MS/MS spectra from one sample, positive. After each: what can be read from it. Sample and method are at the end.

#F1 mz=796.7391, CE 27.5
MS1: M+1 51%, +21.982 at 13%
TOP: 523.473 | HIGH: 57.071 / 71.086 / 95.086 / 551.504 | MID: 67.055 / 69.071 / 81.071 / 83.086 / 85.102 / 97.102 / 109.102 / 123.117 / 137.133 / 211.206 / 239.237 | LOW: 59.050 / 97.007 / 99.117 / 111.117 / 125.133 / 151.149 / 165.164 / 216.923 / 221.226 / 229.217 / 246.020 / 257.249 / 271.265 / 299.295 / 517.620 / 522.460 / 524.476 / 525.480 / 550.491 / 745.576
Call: Level 3: TG 46:0 | C49H94O6 | [M+NH4]+. Sum composition; the individual chains are not resolved. Retention time: 22.3 min.
Assigned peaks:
  551.504 C35H67O4+
  523.473 C33H63O4+
  239.237 C16H31O+
  211.206 C14H27O+
  137.133 C10H17+
  123.117 C9H15+
  111.117 C8H15+
  109.102 C8H13+
  97.102 C7H13+
  95.086 C7H11+
  85.102 C6H13+
  83.086 C6H11+
  81.071 C6H9+
  71.086 C5H11+
  69.071 C5H9+
  67.055 C5H7+
  57.071 C4H9+

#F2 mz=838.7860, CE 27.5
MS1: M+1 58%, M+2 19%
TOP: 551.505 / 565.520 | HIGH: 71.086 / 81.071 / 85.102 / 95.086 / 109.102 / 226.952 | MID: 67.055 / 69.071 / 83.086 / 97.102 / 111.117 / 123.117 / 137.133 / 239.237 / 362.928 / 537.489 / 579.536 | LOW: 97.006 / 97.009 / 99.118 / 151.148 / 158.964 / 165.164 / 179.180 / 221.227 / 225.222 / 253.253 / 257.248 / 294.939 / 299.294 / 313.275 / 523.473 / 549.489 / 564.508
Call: triacylglycerol; TG 49:0; C52H100O6; [M+NH4]+. Retention time: 22.3 min.
Assigned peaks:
  579.536 C37H71O4+
  565.520 C36H69O4+
  551.505 C35H67O4+
  537.489 C34H65O4+
  239.237 C16H31O+
  151.148 C11H19+
  137.133 C10H17+
  123.117 C9H15+
  111.117 C8H15+
  109.102 C8H13+
  97.102 C7H13+
  95.086 C7H11+
  85.102 C6H13+
  83.086 C6H11+
  81.071 C6H9+
  71.086 C5H11+
  69.071 C5H9+
  67.055 C5H7+

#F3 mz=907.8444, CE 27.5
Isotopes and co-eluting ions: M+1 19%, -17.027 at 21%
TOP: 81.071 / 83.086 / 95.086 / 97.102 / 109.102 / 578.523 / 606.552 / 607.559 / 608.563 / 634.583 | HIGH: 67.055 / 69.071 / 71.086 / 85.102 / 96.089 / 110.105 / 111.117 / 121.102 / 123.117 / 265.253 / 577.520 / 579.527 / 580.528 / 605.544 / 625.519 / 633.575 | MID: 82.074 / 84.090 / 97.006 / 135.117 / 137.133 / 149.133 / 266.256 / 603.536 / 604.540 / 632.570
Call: Ion formula C56H111N2O6+; adduct and structure open. This ion alone may not settle the call. Retention time: 22.4 min.
Assigned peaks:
  625.519 C36H69N2O6+
  608.563 C38H74NO4+
  265.253 C18H33O+
  149.133 C11H17+
  137.133 C10H17+
  135.117 C10H15+
  123.117 C9H15+
  121.102 C9H13+
  111.117 C8H15+
  109.102 C8H13+
  97.102 C7H13+
  95.086 C7H11+
  85.102 C6H13+
  83.086 C6H11+
  81.071 C6H9+
  71.086 C5H11+
  69.071 C5H9+
  67.055 C5H7+

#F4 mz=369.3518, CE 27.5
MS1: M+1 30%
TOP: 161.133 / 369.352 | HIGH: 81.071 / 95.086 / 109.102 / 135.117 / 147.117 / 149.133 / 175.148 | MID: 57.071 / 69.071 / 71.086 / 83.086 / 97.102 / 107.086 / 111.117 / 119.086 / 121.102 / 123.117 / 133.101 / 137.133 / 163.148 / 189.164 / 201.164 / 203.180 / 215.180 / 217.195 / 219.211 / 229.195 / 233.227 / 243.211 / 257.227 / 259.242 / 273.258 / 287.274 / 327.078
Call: Ion formula C27H45+; adduct and structure open. Class: Steroids and steroid derivatives. Retention time: 22.4 min.
Assigned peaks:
  369.352 C27H45+ precursor
  287.274 C21H35+
  273.258 C20H33+
  259.242 C19H31+
  257.227 C19H29+
  243.211 C18H27+
  233.227 C17H29+
  229.195 C17H25+
  219.211 C16H27+
  217.195 C16H25+
  215.180 C16H23+
  203.180 C15H23+
  201.164 C15H21+
  189.164 C14H21+
  175.148 C13H19+
  163.148 C12H19+
  161.133 C12H17+
  149.133 C11H17+
  147.117 C11H15+
  137.133 C10H17+
  135.117 C10H15+
  133.101 C10H13+
  123.117 C9H15+
  121.102 C9H13+
  119.086 C9H11+
  111.117 C8H15+
  109.102 C8H13+
  107.086 C8H11+
  97.102 C7H13+
  95.086 C7H11+
  83.086 C6H11+
  81.071 C6H9+
  71.086 C5H11+
  69.071 C5H9+
  57.071 C4H9+

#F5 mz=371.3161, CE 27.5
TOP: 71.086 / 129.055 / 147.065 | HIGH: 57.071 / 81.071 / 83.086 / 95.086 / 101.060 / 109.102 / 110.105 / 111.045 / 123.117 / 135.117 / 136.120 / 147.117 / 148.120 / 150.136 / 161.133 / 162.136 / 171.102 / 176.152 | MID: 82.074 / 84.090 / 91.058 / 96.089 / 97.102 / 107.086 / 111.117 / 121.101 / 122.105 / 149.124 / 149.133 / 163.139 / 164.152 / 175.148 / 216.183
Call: Ion C22H43O4+, likely [M+H]+ of C22H42O4; structure open. Class: Fatty Acyls. Retention time: 22.4 min.
Chance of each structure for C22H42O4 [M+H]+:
  Di(2-ethylhexyl) adipate, CCCCC(CC)COC(=O)CCCCC(=O)OCC(CC)CCCC, p=30%
  Dioctyl adipate, CCCCCCCCOC(=O)CCCCC(=O)OCCCCCCCC, p=7%
  CCCCCCCCCCCCCOC(=O)CCCCC(=O)OCCC (in silico), p=4%
  none of these, p=59%
Assigned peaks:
  175.148 C13H19+
  171.102 C9H15O3+
  161.133 C12H17+
  149.133 C11H17+
  147.117 C11H15+
  147.065 C6H11O4+
  135.117 C10H15+
  129.055 C6H9O3+
  123.117 C9H15+
  121.101 C9H13+
  111.117 C8H15+
  111.045 C6H7O2+
  109.102 C8H13+
  107.086 C8H11+
  101.060 C5H9O2+
  97.102 C7H13+
  95.086 C7H11+
  83.086 C6H11+
  81.071 C6H9+
  71.086 C5H11+
  57.071 C4H9+

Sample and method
Organism or sample type: Homo sapiens
Acquired on: Thermo Q Exactive Orbitrap
Run details: strain: TERT-hWA; method: hexane phase; reversed phase C18; positive mode; time: day 12; treatment: adipogenic differentiation cocktail; extract: hexane phase; material: Adipocyte spheroids
Study: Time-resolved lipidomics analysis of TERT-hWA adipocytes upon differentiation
